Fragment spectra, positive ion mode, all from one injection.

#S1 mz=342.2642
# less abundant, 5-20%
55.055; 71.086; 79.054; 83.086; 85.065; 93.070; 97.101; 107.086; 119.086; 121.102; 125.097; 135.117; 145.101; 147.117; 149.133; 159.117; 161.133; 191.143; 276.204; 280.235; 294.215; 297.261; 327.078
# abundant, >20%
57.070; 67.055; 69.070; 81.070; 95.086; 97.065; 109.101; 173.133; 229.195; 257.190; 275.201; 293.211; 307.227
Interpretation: Ion C19H36NO4+, likely [M+NH4]+ of C19H32O4; structure open. Eluted at 5.2 min.
Fragment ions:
  55.055 C4H7+
  57.070 C4H9+
  67.055 C5H7+
  69.070 C5H9+
  71.086 C5H11+
  79.054 C6H7+
  81.070 C6H9+
  83.086 C6H11+
  85.065 C5H9O+
  93.070 C7H9+
  95.086 C7H11+
  97.065 C6H9O+
  97.101 C7H13+
  107.086 C8H11+
  109.101 C8H13+
  119.086 C9H11+
  121.102 C9H13+
  125.097 C8H13O+
  135.117 C10H15+
  145.101 C11H13+
  147.117 C11H15+
  149.133 C11H17+
  159.117 C12H15+
  161.133 C12H17+
  173.133 C13H17+
  229.195 C17H25+
  257.190 C18H25O+ loss of CH11NO3
  275.201 C18H27O2+ loss of CH9NO2
  293.211 C18H29O3+ loss of CH7NO
  307.227 C19H31O3+ loss of H2O + NH3

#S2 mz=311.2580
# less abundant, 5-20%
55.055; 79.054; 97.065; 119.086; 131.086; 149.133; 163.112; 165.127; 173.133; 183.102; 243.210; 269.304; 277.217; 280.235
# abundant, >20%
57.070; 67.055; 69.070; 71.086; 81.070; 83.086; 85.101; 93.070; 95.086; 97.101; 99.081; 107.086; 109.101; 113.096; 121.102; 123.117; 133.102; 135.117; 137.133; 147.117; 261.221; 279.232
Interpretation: Ion formula C19H35O3+; adduct and structure open. Likely class: Fatty Acyls. Eluted at 5.2 min.
Fragment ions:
  55.055 C4H7+
  57.070 C4H9+
  67.055 C5H7+
  69.070 C5H9+
  71.086 C5H11+
  79.054 C6H7+
  81.070 C6H9+
  83.086 C6H11+
  85.101 C6H13+
  93.070 C7H9+
  95.086 C7H11+
  97.065 C6H9O+
  97.101 C7H13+
  99.081 C6H11O+
  107.086 C8H11+
  109.101 C8H13+
  113.096 C7H13O+
  119.086 C9H11+
  121.102 C9H13+
  123.117 C9H15+
  131.086 C10H11+
  133.102 C10H13+
  135.117 C10H15+
  137.133 C10H17+
  147.117 C11H15+
  149.133 C11H17+
  163.112 C11H15O+
  165.127 C11H17O+
  183.102 C10H15O3+
  243.210 C18H27+ loss of CH8O3
  261.221 C18H29O+ loss of CH6O2
  277.217 C18H29O2+ loss of CH6O
  279.232 C18H31O2+ loss of CH4O

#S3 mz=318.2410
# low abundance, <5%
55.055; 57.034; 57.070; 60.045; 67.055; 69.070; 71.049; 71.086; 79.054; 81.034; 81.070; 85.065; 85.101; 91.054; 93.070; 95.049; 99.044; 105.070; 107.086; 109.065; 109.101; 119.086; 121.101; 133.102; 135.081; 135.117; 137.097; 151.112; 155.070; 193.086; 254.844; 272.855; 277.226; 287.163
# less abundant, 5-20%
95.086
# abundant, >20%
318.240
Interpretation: Ion formula C18H33NNaO2+; adduct and structure open. This ion alone may not settle the call. Eluted at 5.2 min.
Fragment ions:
  55.055 C4H7+
  57.034 C3H5O+
  57.070 C4H9+
  60.045 C2H6NO+
  67.055 C5H7+
  69.070 C5H9+
  71.049 C4H7O+
  71.086 C5H11+
  79.054 C6H7+
  81.034 C5H5O+
  81.070 C6H9+
  85.065 C5H9O+
  85.101 C6H13+
  91.054 C7H7+
  93.070 C7H9+
  95.049 C6H7O+
  95.086 C7H11+
  99.044 C5H7O2+
  105.070 C8H9+
  107.086 C8H11+
  109.065 C7H9O+
  109.101 C8H13+
  119.086 C9H11+
  121.101 C9H13+
  133.102 C10H13+
  135.081 C9H11O+
  135.117 C10H15+
  137.097 C9H13O+
  151.112 C10H15O+
  318.240 precursor

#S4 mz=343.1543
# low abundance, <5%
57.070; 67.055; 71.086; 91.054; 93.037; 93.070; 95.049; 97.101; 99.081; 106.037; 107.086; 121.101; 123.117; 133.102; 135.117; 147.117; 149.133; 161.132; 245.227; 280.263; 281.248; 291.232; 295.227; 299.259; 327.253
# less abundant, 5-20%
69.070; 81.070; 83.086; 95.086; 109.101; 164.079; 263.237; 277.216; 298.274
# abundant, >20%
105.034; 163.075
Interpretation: Ion formula C20H23O5+; adduct and structure open. Likely class: Benzene and substituted derivatives. Eluted at 5.3 min.
Structure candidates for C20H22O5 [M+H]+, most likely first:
  Di(propylene glycol) dibenzoate, CC(COCC(C)OC(=O)c1ccccc1)OC(=O)c1ccccc1, p=0.30
  2-(2-benzoyloxypropoxy)propyl benzoate, CC(COC(=O)c1ccccc1)OCC(C)OC(=O)c1ccccc1, p=0.22
  3-(3-benzoyloxypropoxy)propyl benzoate, O=C(OCCCOCCCOC(=O)c1ccccc1)c1ccccc1, p=0.12
  2-(1-benzoyloxypropan-2-yloxy)propyl benzoate, CC(COC(=O)c1ccccc1)OC(C)COC(=O)c1ccccc1, p=0.06
  other, p=0.30
Fragment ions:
  67.055 C5H7+
  69.070 C5H9+
  81.070 C6H9+
  83.086 C6H11+
  95.049 C6H7O+
  95.086 C7H11+
  97.101 C7H13+
  105.034 C7H5O+
  109.101 C8H13+
  121.101 C9H13+
  163.075 C10H11O2+

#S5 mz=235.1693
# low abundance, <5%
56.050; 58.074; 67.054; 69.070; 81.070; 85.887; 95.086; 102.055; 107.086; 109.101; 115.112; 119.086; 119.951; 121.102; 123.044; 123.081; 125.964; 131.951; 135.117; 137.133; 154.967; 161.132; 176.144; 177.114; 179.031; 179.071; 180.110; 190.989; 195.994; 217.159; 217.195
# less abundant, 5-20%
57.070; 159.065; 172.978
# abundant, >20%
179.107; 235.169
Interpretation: Ion C15H23O2+, likely [M+H]+ of C15H22O2; structure open. Likely class: Benzene and substituted derivatives. Eluted at 5.2 min.
Structure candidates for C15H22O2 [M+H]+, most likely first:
  3,5-Ditert-butyl-4-hydroxybenzaldehyde, CC(C)(C)c1cc(C=O)cc(C(C)(C)C)c1O, p=0.35
  Petasol, C=C(C)C1CC2(C)C(=CC1=O)CCC(O)C2C, p=0.11
  3,5-Di-tert-butylsalicylaldehyde, CC(C)(C)c1cc(C=O)c(O)c(C(C)(C)C)c1, p=0.07
  other, p=0.47
Fragment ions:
  57.070 C4H9+
  81.070 C6H9+
  95.086 C7H11+
  123.044 C7H7O2+
  179.107 C11H15O2+ loss of C4H8
  235.169 precursor

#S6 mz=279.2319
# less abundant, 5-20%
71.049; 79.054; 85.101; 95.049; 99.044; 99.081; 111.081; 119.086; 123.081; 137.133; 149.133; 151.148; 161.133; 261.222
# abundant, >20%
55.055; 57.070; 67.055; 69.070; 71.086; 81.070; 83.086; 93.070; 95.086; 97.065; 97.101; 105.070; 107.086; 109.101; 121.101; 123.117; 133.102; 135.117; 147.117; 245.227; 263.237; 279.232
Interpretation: Ion formula C18H31O2+; adduct and structure open. Likely class: Fatty Acyls. Co-elutes with S2, which gives this ion as a fragment: possibly formed in the source. Eluted at 5.3 min.
Fragment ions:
  55.055 C4H7+
  57.070 C4H9+
  67.055 C5H7+
  69.070 C5H9+
  71.049 C4H7O+
  71.086 C5H11+
  79.054 C6H7+
  81.070 C6H9+
  83.086 C6H11+
  85.101 C6H13+
  93.070 C7H9+
  95.049 C6H7O+
  95.086 C7H11+
  97.065 C6H9O+
  97.101 C7H13+
  99.044 C5H7O2+
  99.081 C6H11O+
  105.070 C8H9+
  107.086 C8H11+
  109.101 C8H13+
  111.081 C7H11O+
  119.086 C9H11+
  121.101 C9H13+
  123.081 C8H11O+
  123.117 C9H15+
  133.102 C10H13+
  135.117 C10H15+
  137.133 C10H17+
  147.117 C11H15+
  149.133 C11H17+
  151.148 C11H19+
  161.133 C12H17+
  261.222 C18H29O+ loss of H2O
  279.232 precursor

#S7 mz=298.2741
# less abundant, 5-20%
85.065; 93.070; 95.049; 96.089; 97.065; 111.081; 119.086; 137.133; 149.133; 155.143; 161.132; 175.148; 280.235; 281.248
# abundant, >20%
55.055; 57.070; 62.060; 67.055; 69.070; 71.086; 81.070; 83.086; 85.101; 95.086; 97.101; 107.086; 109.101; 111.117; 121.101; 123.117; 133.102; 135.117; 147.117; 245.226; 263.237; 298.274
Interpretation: Ion formula C18H36NO2+; adduct and structure open. Eluted at 5.3 min.
Fragment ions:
  55.055 C4H7+
  57.070 C4H9+
  62.060 C2H8NO+
  67.055 C5H7+
  69.070 C5H9+
  71.086 C5H11+
  81.070 C6H9+
  83.086 C6H11+
  85.065 C5H9O+
  85.101 C6H13+
  93.070 C7H9+
  95.049 C6H7O+
  95.086 C7H11+
  97.065 C6H9O+
  97.101 C7H13+
  107.086 C8H11+
  109.101 C8H13+
  111.081 C7H11O+
  111.117 C8H15+
  119.086 C9H11+
  121.101 C9H13+
  123.117 C9H15+
  133.102 C10H13+
  135.117 C10H15+
  137.133 C10H17+
  147.117 C11H15+
  149.133 C11H17+
  155.143 C10H19O+
  161.132 C12H17+
  245.226 C18H29+ loss of 2 H2O + NH3
  263.237 C18H31O+ loss of H2O + NH3
  281.248 C18H33O2+ loss of NH3
  298.274 precursor

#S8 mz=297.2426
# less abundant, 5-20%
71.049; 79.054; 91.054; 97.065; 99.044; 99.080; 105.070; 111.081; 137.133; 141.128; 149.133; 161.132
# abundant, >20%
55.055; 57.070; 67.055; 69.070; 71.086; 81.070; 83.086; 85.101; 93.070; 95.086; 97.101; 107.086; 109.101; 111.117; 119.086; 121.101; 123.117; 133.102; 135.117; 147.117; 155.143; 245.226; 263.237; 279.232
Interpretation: Ion formula C18H33O3+; adduct and structure open. Eluted at 5.3 min.
Fragment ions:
  55.055 C4H7+
  57.070 C4H9+
  67.055 C5H7+
  69.070 C5H9+
  71.049 C4H7O+
  71.086 C5H11+
  79.054 C6H7+
  81.070 C6H9+
  83.086 C6H11+
  85.101 C6H13+
  91.054 C7H7+
  93.070 C7H9+
  95.086 C7H11+
  97.065 C6H9O+
  97.101 C7H13+
  99.044 C5H7O2+
  99.080 C6H11O+
  105.070 C8H9+
  107.086 C8H11+
  109.101 C8H13+
  111.081 C7H11O+
  111.117 C8H15+
  119.086 C9H11+
  121.101 C9H13+
  123.117 C9H15+
  133.102 C10H13+
  135.117 C10H15+
  137.133 C10H17+
  141.128 C9H17O+
  147.117 C11H15+
  149.133 C11H17+
  155.143 C10H19O+
  161.132 C12H17+
  279.232 C18H31O2+ loss of H2O

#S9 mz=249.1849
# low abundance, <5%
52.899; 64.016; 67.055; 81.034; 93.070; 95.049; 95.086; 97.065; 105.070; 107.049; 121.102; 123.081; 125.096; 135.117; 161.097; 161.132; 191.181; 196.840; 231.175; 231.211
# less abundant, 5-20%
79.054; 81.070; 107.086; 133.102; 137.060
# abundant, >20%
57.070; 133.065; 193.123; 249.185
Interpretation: Ion formula C16H25O2+; adduct and structure open. Eluted at 5.2 min.
Fragment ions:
  57.070 C4H9+
  67.055 C5H7+
  79.054 C6H7+
  81.034 C5H5O+
  81.070 C6H9+
  93.070 C7H9+
  95.049 C6H7O+
  95.086 C7H11+
  97.065 C6H9O+
  105.070 C8H9+
  107.049 C7H7O+
  107.086 C8H11+
  121.102 C9H13+
  125.096 C8H13O+
  133.065 C9H9O+
  133.102 C10H13+
  135.117 C10H15+
  137.060 C8H9O2+
  161.097 C11H13O+ loss of C5H12O
  161.132 C12H17+ loss of C4H8O2
  191.181 C14H23+ loss of C2H2O2
  193.123 C12H17O2+ loss of C4H8
  231.175 C16H23O+ loss of H2O
  249.185 precursor

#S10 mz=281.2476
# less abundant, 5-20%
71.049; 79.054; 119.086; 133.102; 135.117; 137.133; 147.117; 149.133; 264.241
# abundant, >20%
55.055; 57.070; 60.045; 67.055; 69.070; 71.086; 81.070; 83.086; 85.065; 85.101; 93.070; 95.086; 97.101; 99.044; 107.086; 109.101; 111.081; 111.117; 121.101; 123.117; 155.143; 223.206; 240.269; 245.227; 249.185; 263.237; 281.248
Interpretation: Ion formula C18H33O2+; adduct and structure open. Eluted at 5.2 min.
Structure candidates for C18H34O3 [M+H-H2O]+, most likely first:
  10-Oxooctadecanoic acid, CCCCCCCCC(=O)CCCCCCCCC(=O)O, p=0.30
  FA 18:1+1O, CCCCCCCCC1OC1CCCCCCCC(=O)O, p=0.03
  other, p=0.67
Fragment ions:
  55.055 C4H7+
  57.070 C4H9+
  67.055 C5H7+
  69.070 C5H9+
  71.049 C4H7O+
  71.086 C5H11+
  79.054 C6H7+
  81.070 C6H9+
  83.086 C6H11+
  85.065 C5H9O+
  85.101 C6H13+
  93.070 C7H9+
  95.086 C7H11+
  97.101 C7H13+
  99.044 C5H7O2+
  107.086 C8H11+
  109.101 C8H13+
  111.081 C7H11O+
  111.117 C8H15+
  119.086 C9H11+
  121.101 C9H13+
  123.117 C9H15+
  133.102 C10H13+
  135.117 C10H15+
  137.133 C10H17+
  147.117 C11H15+
  149.133 C11H17+
  155.143 C10H19O+
  223.206 C15H27O+ loss of C3H6O
  245.227 C18H29+ loss of 2 H2O
  263.237 C18H31O+ loss of H2O
  281.248 precursor

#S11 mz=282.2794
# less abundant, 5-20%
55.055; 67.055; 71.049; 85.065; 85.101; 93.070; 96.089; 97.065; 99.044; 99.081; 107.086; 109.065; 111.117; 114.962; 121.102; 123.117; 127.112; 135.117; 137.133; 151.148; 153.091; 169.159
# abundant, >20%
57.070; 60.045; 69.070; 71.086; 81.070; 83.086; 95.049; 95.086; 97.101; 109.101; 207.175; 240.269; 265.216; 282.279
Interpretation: Ion formula C18H36NO+; adduct and structure open. Eluted at 5.3 min.
Structure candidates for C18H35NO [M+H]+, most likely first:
  4-pentadecylazetidin-2-one, CCCCCCCCCCCCCCCC1CC(=O)N1, p=0.07
  N-hexadec-1-enylacetamide, CCCCCCCCCCCCCCC=CNC(C)=O, p=0.05
  other, p=0.88
Fragment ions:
  55.055 C4H7+
  57.070 C4H9+
  60.045 C2H6NO+
  67.055 C5H7+
  69.070 C5H9+
  71.049 C4H7O+
  71.086 C5H11+
  81.070 C6H9+
  83.086 C6H11+
  85.065 C5H9O+
  85.101 C6H13+
  93.070 C7H9+
  95.049 C6H7O+
  95.086 C7H11+
  97.065 C6H9O+
  97.101 C7H13+
  99.081 C6H11O+
  107.086 C8H11+
  109.065 C7H9O+
  109.101 C8H13+
  111.117 C8H15+
  121.102 C9H13+
  123.117 C9H15+
  127.112 C8H15O+
  135.117 C10H15+
  137.133 C10H17+
  151.148 C11H19+
  169.159 C11H21O+
  240.269 C16H34N+ loss of C2H2O
  282.279 precursor

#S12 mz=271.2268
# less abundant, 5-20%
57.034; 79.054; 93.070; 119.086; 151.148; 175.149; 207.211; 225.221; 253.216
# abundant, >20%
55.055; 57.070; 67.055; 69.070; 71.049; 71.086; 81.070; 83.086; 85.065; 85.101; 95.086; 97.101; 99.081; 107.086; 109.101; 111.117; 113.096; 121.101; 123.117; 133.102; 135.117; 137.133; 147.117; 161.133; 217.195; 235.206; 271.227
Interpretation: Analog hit: 8-hydroxy-8-(3-octyloxiran-2-yl)octanoic acid | CCCCCCCCC1OC1C(O)CCCCCCC(=O)O | [M+H-H2O]+ | delta -26.0157 | -C2H2. Ion formula C16H31O3+. Treat the relationship as a lead only. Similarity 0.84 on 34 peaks. Eluted at 5.2 min.
Fragment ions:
  55.055 C4H7+
  57.070 C4H9+
  67.055 C5H7+
  69.070 C5H9+
  71.049 C4H7O+
  71.086 C5H11+
  79.054 C6H7+
  81.070 C6H9+
  83.086 C6H11+
  85.065 C5H9O+
  85.101 C6H13+
  93.070 C7H9+
  95.086 C7H11+
  97.101 C7H13+
  99.081 C6H11O+
  107.086 C8H11+
  109.101 C8H13+
  111.117 C8H15+
  119.086 C9H11+
  121.101 C9H13+
  123.117 C9H15+
  133.102 C10H13+
  135.117 C10H15+
  137.133 C10H17+
  147.117 C11H15+
  151.148 C11H19+
  207.211 C15H27+ loss of CH2O2 + H2O
  217.195 C16H25+ loss of 3 H2O
  225.221 C15H29O+ loss of CH2O2
  235.206 C16H27O+ loss of 2 H2O
  253.216 C16H29O2+ loss of H2O
  271.227 precursor

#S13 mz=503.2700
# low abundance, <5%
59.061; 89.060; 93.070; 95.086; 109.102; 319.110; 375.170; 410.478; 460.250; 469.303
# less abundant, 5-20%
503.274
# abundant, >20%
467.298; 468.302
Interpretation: No confident match or formula. Eluted at 5.2 min.

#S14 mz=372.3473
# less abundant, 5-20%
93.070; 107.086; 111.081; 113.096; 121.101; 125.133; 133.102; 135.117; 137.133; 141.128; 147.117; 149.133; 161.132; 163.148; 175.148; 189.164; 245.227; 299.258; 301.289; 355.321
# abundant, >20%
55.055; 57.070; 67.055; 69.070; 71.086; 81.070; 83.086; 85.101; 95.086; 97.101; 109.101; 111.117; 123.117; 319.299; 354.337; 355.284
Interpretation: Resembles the [M+H]+ spectrum of FA 22:1 amide (m/z 338.3417); the precursor differs by +H2O2. Formula C22H45NO3, [M+H]+. The formula is firmer than the structure. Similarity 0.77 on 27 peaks. Eluted at 5.3 min.
Fragment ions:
  55.055 C4H7+
  57.070 C4H9+
  67.055 C5H7+
  69.070 C5H9+
  71.086 C5H11+
  81.070 C6H9+
  83.086 C6H11+
  85.101 C6H13+
  93.070 C7H9+
  95.086 C7H11+
  97.101 C7H13+
  107.086 C8H11+
  109.101 C8H13+
  111.081 C7H11O+
  111.117 C8H15+
  121.101 C9H13+
  123.117 C9H15+
  125.133 C9H17+
  135.117 C10H15+
  137.133 C10H17+
  149.133 C11H17+
  163.148 C12H19+
  355.321 C22H43O3+ loss of NH3

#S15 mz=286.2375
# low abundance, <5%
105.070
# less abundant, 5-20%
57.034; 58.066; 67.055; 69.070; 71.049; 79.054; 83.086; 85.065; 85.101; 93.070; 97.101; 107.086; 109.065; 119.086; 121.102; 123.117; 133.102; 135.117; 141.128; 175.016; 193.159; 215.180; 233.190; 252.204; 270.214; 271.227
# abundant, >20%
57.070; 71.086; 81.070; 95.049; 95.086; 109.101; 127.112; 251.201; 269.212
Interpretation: Ion formula C16H32NO3+; adduct and structure open. Eluted at 5.2 min.
Fragment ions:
  57.034 C3H5O+
  57.070 C4H9+
  67.055 C5H7+
  69.070 C5H9+
  71.049 C4H7O+
  71.086 C5H11+
  79.054 C6H7+
  81.070 C6H9+
  83.086 C6H11+
  85.065 C5H9O+
  85.101 C6H13+
  93.070 C7H9+
  95.049 C6H7O+
  95.086 C7H11+
  97.101 C7H13+
  105.070 C8H9+
  107.086 C8H11+
  109.065 C7H9O+
  109.101 C8H13+
  119.086 C9H11+
  121.102 C9H13+
  123.117 C9H15+
  127.112 C8H15O+
  133.102 C10H13+
  135.117 C10H15+
  141.128 C9H17O+
  193.159 C13H21O+ loss of C3H11NO2
  215.180 C16H23+ loss of H9NO3
  233.190 C16H25O+ loss of 2 H2O + NH3
  251.201 C16H27O2+ loss of H2O + NH3
  269.212 C16H29O3+ loss of NH3

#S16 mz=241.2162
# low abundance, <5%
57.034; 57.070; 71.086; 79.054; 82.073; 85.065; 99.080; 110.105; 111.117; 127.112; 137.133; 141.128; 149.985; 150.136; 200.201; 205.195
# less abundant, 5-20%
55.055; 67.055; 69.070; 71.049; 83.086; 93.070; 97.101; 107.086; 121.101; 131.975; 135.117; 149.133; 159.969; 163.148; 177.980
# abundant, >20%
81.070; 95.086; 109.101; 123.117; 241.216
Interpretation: Ion formula C15H29O2+; adduct and structure open. Eluted at 5.2 min.
Fragment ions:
  55.055 C4H7+
  57.034 C3H5O+
  57.070 C4H9+
  67.055 C5H7+
  69.070 C5H9+
  71.049 C4H7O+
  71.086 C5H11+
  79.054 C6H7+
  81.070 C6H9+
  83.086 C6H11+
  85.065 C5H9O+
  93.070 C7H9+
  95.086 C7H11+
  97.101 C7H13+
  99.080 C6H11O+
  107.086 C8H11+
  109.101 C8H13+
  111.117 C8H15+
  121.101 C9H13+
  123.117 C9H15+
  127.112 C8H15O+
  137.133 C10H17+
  141.128 C9H17O+
  163.148 C12H19+ loss of C3H10O2
  205.195 C15H25+ loss of 2 H2O
  241.216 precursor

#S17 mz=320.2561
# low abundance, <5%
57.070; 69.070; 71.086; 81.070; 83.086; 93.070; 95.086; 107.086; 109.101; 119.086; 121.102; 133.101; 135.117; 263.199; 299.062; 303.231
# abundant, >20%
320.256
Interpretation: Ion formula C18H35NNaO2+; adduct and structure open. This ion alone may not settle the call. Eluted at 5.3 min.
Fragment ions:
  57.070 C4H9+
  69.070 C5H9+
  71.086 C5H11+
  81.070 C6H9+
  83.086 C6H11+
  93.070 C7H9+
  95.086 C7H11+
  107.086 C8H11+
  109.101 C8H13+
  119.086 C9H11+
  121.102 C9H13+
  133.101 C10H13+
  135.117 C10H15+
  263.199 C15H28NaO2+ loss of C3H7N
  303.231 C18H32NaO2+ loss of NH3
  320.256 precursor

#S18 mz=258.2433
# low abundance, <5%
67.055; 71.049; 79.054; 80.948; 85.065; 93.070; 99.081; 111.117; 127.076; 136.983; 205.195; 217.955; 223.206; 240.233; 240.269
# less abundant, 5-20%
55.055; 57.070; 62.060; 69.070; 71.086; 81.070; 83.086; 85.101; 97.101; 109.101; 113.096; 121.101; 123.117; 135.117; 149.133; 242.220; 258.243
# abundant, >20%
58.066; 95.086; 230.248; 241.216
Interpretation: Ion formula C15H32NO2+; adduct and structure open. Eluted at 5.2 min.
Fragment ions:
  55.055 C4H7+
  57.070 C4H9+
  58.066 C3H8N+
  62.060 C2H8NO+
  69.070 C5H9+
  71.086 C5H11+
  81.070 C6H9+
  83.086 C6H11+
  85.101 C6H13+
  95.086 C7H11+
  97.101 C7H13+
  109.101 C8H13+
  111.117 C8H15+
  113.096 C7H13O+
  121.101 C9H13+
  123.117 C9H15+
  135.117 C10H15+
  205.195 C15H25+ loss of 2 H2O + NH3
  230.248 C14H32NO+ loss of CO
  241.216 C15H29O2+ loss of NH3
  258.243 precursor

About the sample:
Sample origin: Mus musculus
MS platform: Q Exactive
Material: blood plasma
Time: 10 weeks
Study: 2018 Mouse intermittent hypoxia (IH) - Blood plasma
